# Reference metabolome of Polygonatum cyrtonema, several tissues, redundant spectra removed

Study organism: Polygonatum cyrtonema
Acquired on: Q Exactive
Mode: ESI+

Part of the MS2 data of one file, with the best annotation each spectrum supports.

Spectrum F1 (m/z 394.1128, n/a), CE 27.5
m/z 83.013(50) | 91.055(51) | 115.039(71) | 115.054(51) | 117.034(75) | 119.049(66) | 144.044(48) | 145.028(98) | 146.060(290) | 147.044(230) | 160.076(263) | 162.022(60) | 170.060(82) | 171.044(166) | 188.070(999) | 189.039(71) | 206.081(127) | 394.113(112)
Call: Tentative composition C18H20NO9+. Confidence 0.55.
Annotated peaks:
  83.013: C4H3O2+
  91.055: C7H7+
  115.039: C5H7O3+
  115.054: C9H7+
  117.034: C8H5O+
  119.049: C8H7O+
  144.044: C9H6NO+
  145.028: C9H5O2+
  146.060: C9H8NO+
  147.044: C9H7O2+
  160.076: C10H10NO+
  170.060: C11H8NO+
  171.044: C11H7O2+
  188.070: C11H10NO2+
  189.039: C7H9O6+
  206.081: C11H12NO3+
  394.113: C18H20NO9+ precursor

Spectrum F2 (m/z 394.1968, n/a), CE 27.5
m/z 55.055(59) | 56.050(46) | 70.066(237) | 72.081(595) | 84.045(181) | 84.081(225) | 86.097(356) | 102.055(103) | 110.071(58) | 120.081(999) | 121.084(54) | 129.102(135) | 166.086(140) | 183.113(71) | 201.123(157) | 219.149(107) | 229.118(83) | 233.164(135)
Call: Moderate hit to Glu-Val-Phe, O=C(O)CCC(N)C(=O)NC(C(=O)NC(Cc1ccccc1)C(=O)O)C(C)C; C19H27N3O6 as [M+H]+. The formula is firmer than the structure. Class: Polypeptides.
Annotated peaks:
  55.055: C4H7+
  56.050: C3H6N+
  70.066: C4H8N+
  72.081: C4H10N+
  84.045: C4H6NO+
  84.081: C5H10N+
  86.097: C5H12N+
  102.055: C4H8NO2+
  110.071: C5H8N3+
  120.081: C8H10N+
  129.102: C6H13N2O+
  166.086: C9H12NO2+
  183.113: C9H15N2O2+
  201.123: C9H17N2O3+
  229.118: C10H17N2O4+

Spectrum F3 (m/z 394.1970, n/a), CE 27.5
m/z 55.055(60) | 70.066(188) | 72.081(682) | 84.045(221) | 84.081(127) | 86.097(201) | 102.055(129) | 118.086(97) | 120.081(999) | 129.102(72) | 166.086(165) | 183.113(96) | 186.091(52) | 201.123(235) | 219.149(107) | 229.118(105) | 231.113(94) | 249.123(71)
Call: C19H27N3O6, [M+H]+: Glu-Val-Phe or an isomer (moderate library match). CC(C)C(NC(=O)C(N)CCC(=O)O)C(=O)NC(Cc1ccccc1)C(=O)O.
Annotated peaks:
  55.055: C4H7+
  70.066: C4H8N+
  72.081: C4H10N+
  84.045: C4H6NO+
  84.081: C5H10N+
  86.097: C5H12N+
  102.055: C4H8NO2+
  120.081: C8H10N+
  129.102: C6H13N2O+
  166.086: C9H12NO2+
  183.113: C9H15N2O2+
  201.123: C9H17N2O3+
  229.118: C10H17N2O4+
